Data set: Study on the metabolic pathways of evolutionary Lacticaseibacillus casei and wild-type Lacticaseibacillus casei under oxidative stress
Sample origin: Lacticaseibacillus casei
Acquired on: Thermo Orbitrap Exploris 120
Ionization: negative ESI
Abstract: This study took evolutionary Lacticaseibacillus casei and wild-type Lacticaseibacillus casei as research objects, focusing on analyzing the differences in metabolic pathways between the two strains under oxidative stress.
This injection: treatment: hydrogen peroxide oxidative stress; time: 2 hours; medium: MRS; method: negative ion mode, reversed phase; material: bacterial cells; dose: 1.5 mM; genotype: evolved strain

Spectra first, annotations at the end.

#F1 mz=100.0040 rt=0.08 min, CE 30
41.9986  8 CNO- (C2H2O2 lost)
57.0347  10
59.0140  5
72.9931  100 C2HO3- (HCN lost)
73.0296  12
100.0040  44 C3H2NO3- precursor
#F2 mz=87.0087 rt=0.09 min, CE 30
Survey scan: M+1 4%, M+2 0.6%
41.0033  2 C2HO- (CH2O2 lost)
43.0189  5 C2H3O- (CO2 lost)
59.0140  1 C2H3O2- (CO lost)
87.0087  100 C3H3O3- precursor
#F3 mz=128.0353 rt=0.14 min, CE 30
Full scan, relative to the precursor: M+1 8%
41.9985  2 CNO- (C4H6O2 lost)
44.9982  1 CHO2- (C4H5NO lost)
57.0344  1 C3H5O- (C2HNO2 lost)
59.0138  1 C2H3O2- (C3H3NO lost)
68.9982  1 C3HO2- (C2H5NO lost)
73.0295  1 C3H5O2- (C2HNO lost)
82.0301  1 C4H4NO- (CH2O2 lost)
83.0140  1 C4H3O2- (CH3NO lost)
84.0456  2 C4H6NO- (CO2 lost)
85.0045  1
85.0295  10 C4H5O2- (HNCO lost)
86.0246  2 C3H4NO2- (C2H2O lost)
100.0403  1 C4H6NO2- (CO lost)
101.0244  3 C4H5O3- (HCN lost)
128.0353  100 C5H6NO3- precursor
#F4 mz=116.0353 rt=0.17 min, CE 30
44.0142  8 CH2NO- (C3H4O2 lost)
50.9839  5
59.0139  9 C2H3O2- (C2H3NO lost)
60.9940  5 CHO3- (C3H5N lost)
71.0501  7
72.0456  17 C3H6NO- (CO2 lost)
73.0295  100 C3H5O2- (HNCO lost)
74.0248  34 C2H4NO2- (C2H2O lost)
88.0408  6 C3H6NO2- (CO lost)
98.0248  20 C4H4NO2- (H2O lost)
99.0088  13 C4H3O3- (NH3 lost)
116.0352  83 C4H6NO3- precursor
#F5 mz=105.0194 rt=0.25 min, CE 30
44.9982  9 CHO2- (C2H4O2 lost)
59.0138  9 C2H3O2- (CH2O2 lost)
75.0088  24 C2H3O3- (CH2O lost)
87.9251  6
105.0194  100 C3H5O4- precursor
#F6 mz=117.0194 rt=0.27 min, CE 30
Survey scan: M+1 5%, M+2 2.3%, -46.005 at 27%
59.0138  15 C2H3O2- (C2H2O2 lost)
71.0138  6 C3H3O2- (CH2O2 lost)
71.0503  7
73.0295  100 C3H5O2- (CO2 lost)
75.0088  2
99.0088  10 C4H3O3- (H2O lost)
99.9258  2
117.0194  69 C4H5O4- precursor
#F7 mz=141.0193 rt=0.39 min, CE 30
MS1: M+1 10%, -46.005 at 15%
44.9576  18
44.9983  28 CHO2- (C5H4O2 lost)
69.0344  44 C4H5O- (C2O3 lost)
85.0296  88 C4H5O2- (C2O2 lost)
95.0141  47 C5H3O2- (CH2O2 lost)
97.0296  26 C5H5O2- (CO2 lost)
99.0087  35 C4H3O3- (C2H2O lost)
109.8515  19
113.0247  39 C5H5O3- (CO lost)
141.0195  100 C6H5O4- precursor
#F8 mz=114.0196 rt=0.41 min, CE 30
41.9594  26
41.9987  60 CNO- (C3H4O2 lost)
68.9983  55 C3HO2- (CH3NO lost)
86.0248  33 C3H4NO2- (CO lost)
96.0092  82 C4H2NO2- (H2O lost)
114.0198  100 C4H4NO3- precursor
#F9 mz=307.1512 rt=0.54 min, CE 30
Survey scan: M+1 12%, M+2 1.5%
101.0244  7 C4H5O3-
145.0982  100 C6H13N2O2- (C6H10O5 lost)
187.1088  3
217.1194  11 C9H17N2O4- (C3H6O3 lost)
#F10 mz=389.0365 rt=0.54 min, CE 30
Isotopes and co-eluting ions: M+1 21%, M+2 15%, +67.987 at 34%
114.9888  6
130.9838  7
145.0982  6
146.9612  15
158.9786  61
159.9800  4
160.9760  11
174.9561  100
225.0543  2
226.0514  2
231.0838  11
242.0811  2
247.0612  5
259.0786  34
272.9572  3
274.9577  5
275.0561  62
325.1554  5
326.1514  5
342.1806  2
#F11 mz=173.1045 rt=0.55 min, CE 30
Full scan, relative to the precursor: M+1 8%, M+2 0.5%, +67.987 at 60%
131.0826  100 C5H11N2O2- (CH2N2 lost)
156.0779  5 C6H10N3O2- (NH3 lost)
173.1045  14 C6H13N4O2- precursor
#F12 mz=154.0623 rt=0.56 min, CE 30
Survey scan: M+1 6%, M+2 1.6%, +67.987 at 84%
41.9985  1 CNO- (C5H8N2O lost)
67.0302  1 C3H3N2- (C3H5NO2 lost)
72.0091  3 C2H2NO2- (C4H6N2 lost)
80.0380  1
81.0459  2 C4H5N2- (C2H3NO2 lost)
93.0458  14 C5H5N2- (CH3NO2 lost)
108.0567  3 C5H6N3- (CH2O2 lost)
109.0408  2 C5H5N2O- (CH3NO lost)
110.0724  8 C5H8N3- (CO2 lost)
118.0412  1
136.0517  7 C6H6N3O- (H2O lost)
137.0357  20 C6H5N2O2- (NH3 lost)
154.0622  100 C6H8N3O2- precursor
#F13 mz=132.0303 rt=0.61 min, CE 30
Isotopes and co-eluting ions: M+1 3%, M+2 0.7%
71.0138  7 C3H3O2- (CH3NO2 lost)
88.0403  96 C3H6NO2- (CO2 lost)
114.0197  8 C4H4NO3- (H2O lost)
115.0037  31 C4H3O4- (NH3 lost)
132.0302  100 C4H6NO4- precursor
#F14 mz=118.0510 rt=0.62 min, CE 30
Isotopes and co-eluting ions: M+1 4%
59.0138  36 C2H3O2- (C2H5NO lost)
71.0139  5 C3H3O2- (CH5NO lost)
74.0247  100 C2H4NO2- (C2H4O lost)
89.0244  3
118.0510  47 C4H8NO3- precursor
#F15 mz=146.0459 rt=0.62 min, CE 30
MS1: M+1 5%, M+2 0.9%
102.0561  100 C4H8NO2- (CO2 lost)
128.0354  64 C5H6NO3- (H2O lost)
146.0459  80 C5H8NO4- precursor
#F16 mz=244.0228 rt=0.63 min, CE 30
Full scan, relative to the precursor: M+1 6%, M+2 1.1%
96.9696  21 H2O4P- (C5H9NO4 lost)
102.0560  8 C4H8NO2- (CH3O6P lost)
128.0352  9 C5H6NO3- (H5O5P lost)
146.0459  100 C5H8NO4- (H3PO4 lost)
152.9959  2
#F17 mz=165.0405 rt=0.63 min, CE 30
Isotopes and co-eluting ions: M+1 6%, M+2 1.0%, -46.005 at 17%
57.0345  4 C3H5O- (C2H4O5 lost)
59.0138  10 C2H3O2- (C3H6O4 lost)
75.0087  79 C2H3O3- (C3H6O3 lost)
85.0295  4 C4H5O2- (CH4O4 lost)
87.0088  4 C3H3O3- (C2H6O3 lost)
89.0244  4 C3H5O3- (C2H4O3 lost)
99.0088  9 C4H3O3- (CH6O3 lost)
101.0244  3
117.0193  2
129.0194  11 C5H5O4- (2 H2O lost)
147.0300  14 C5H7O5- (H2O lost)
165.0405  100 C5H9O6- precursor
#F18 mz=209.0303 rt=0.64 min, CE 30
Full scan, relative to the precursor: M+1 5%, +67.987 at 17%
57.0345  6 C3H5O- (C3H4O7 lost)
59.0138  10 C2H3O2- acetate or sugar cross-ring ion
71.0138  5 C3H3O2- (C3H6O6 lost)
75.0087  3 C2H3O3- (C4H6O5 lost)
85.0295  100 C4H5O2- (C2H4O6 lost)
89.0243  7 C3H5O3- (C3H4O5 lost)
103.0037  3 C3H3O4- (C3H6O4 lost)
111.0088  4
129.0193  9 C5H5O4- (CH4O4 lost)
133.0143  12 C4H5O5- (C2H4O3 lost)
147.0299  5 C5H7O5- (CH2O3 lost)
173.0096  2
191.0199  25 C6H7O7- (H2O lost)
191.0562  2
209.0303  24 C6H9O8- precursor
#F19 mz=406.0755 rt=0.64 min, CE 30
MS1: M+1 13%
96.9601  7
101.0243  4 C4H5O3-
128.0353  9 C5H6NO3-
146.0458  100 C5H8NO4-
188.0566  2
200.0564  25 C8H10NO5-
218.0668  38 C8H12NO6- (C3H9O7P lost)
290.0886  8
308.0987  14 C11H18NO9- (H3PO4 lost)
#F20 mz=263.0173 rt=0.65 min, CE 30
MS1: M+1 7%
75.0089  5 C2H3O3- (C3H9O7P lost)
96.9605  3
96.9695  3
147.0306  3
165.0405  100 C5H9O6- (H3PO4 lost)
#F21 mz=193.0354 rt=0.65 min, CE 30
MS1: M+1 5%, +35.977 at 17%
44.9982  5 CHO2- (C5H8O5 lost)
57.0345  3
59.0138  84 C2H3O2- (C4H6O5 lost)
71.0138  34 C3H3O2- (C3H6O5 lost)
72.9931  100 C2HO3- (C4H8O4 lost)
73.0295  26 C3H5O2- (C3H4O5 lost)
75.0087  2
85.0295  36 C4H5O2- (C2H4O5 lost)
89.0244  47 C3H5O3- (C3H4O4 lost)
94.9806  5
95.0137  5 C5H3O2- (CH6O5 lost)
99.0087  3
101.0244  40 C4H5O3- (C2H4O4 lost)
103.0036  43 C3H3O4- (C3H6O3 lost)
113.0244  67 C5H5O3- (CH4O4 lost)
131.0350  17 C5H7O4- (CH2O3 lost)
133.0143  7 C4H5O5- (C2H4O2 lost)
157.0143  5 C6H5O5- (2 H2O lost)
163.0246  2
175.0246  3
193.0354  22 C6H9O7- precursor
#F22 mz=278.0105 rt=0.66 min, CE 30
78.9590  8 O3P- (C5H13NO5S lost)
96.9696  100 H2O4P- (C5H11NO4S lost)
180.0336  4

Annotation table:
F1 (100.0040): Likely formula C3H3NO3 ([M-H]-, ion C3H2NO3-).
Candidates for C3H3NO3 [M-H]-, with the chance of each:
2-cyano-2-hydroxyacetic acid, N#CC(O)C(=O)O (in silico) (15%)
[C-]#[N+]C(O)C(=O)O (in silico) (5%)
something else (80%)
F2 (87.0087): The ion is C3H3O3-.
F3 (128.0353): The ion is C5H6NO3-.
F4 (116.0353): Likely formula C4H7NO3 ([M-H]-, ion C4H6NO3-).
Candidates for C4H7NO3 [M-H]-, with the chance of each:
Succinamic acid, NC(=O)CCC(=O)O (10%)
something else (90%)
F5 (105.0194): The ion is C3H5O4-. Class: Organooxygen compounds.
F6 (117.0194): The ion is C4H5O4-.
F7 (141.0193): The ion is C6H5O4-.
F8 (114.0196): Likely formula C4H5NO3 ([M-H]-, ion C4H4NO3-).
Candidates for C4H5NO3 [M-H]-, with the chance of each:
N-Hydroxysuccinimide, O=C1CCC(=O)N1O (35%)
2,4-dihydroxy-1,2-dihydropyrrol-5-one, O=C1NC(O)C=C1O (4%)
Maleamic acid, NC(=O)C=CC(=O)O (4%)
something else (57%)
F9 (307.1512): The ion is C12H23N2O7-. Class: Carboxylic acids and derivatives.
F10 (389.0365): Unknown.
F11 (173.1045): Arginine, NC(N)=NCCCC(N)C(=O)O; C6H14N4O2, [M-H]-. No standard was run. Class: Carboxylic acids and derivatives.
Candidates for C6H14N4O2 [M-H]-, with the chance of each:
Arginine, NC(N)=NCCCC(N)C(=O)O (92%)
something else (8%)
F12 (154.0623): histidine, C6H9N3O2, [M-H]-, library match (level 2). SMILES NC(Cc1c[nH]cn1)C(=O)O
F13 (132.0303): Aspartic acid, NC(CC(=O)O)C(=O)O; C4H7NO4, [M-H]-. No standard was run. Class: Carboxylic acids and derivatives.
Candidates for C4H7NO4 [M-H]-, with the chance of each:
Aspartic acid, NC(CC(=O)O)C(=O)O (97%)
something else (3%)
F14 (118.0510): The ion is C4H8NO3-. Class: Carboxylic acids and derivatives.
F15 (146.0459): glutamic acid, NC(CCC(=O)O)C(=O)O; C5H9NO4, [M-H]-. No standard was run. Class: Carboxylic acids and derivatives.
Candidates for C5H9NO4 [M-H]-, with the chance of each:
glutamic acid, NC(CCC(=O)O)C(=O)O (96%)
something else (4%)
F16 (244.0228): Best ion formula, uncertain: C5H11NO8P-.
F17 (165.0405): The ion is C5H9O6-. Class: Organooxygen compounds.
F18 (209.0303): [M-H]-, C6H10O8, O=C(O)C(O)C(O)C(O)C(O)C(=O)O, Mucic acid [level 2] No standard was run, so an isomer is possible. Belongs to Organic oxygen compounds / Organooxygen compounds.
F19 (406.0755): Formula C11H22NO13P ([M-H]-), rings plus double bonds: 2. No structure assigned.
F20 (263.0173): Formula C5H13O10P ([M-H]-), rings plus double bonds: 0. No structure assigned.
F21 (193.0354): The ion is C6H9O7-. Class: Organooxygen compounds.
F22 (278.0105): Likely formula C5H14NO8PS ([M-H]-, ion C5H13NO8PS-).
Candidates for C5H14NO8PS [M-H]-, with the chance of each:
CS(=O)(=O)NCC(O)C(O)COP(=O)(O)O (in silico) (8%)
O=P(O)(O)OCC(O)CNCCS(=O)(=O)O (in silico) (6%)
something else (86%)
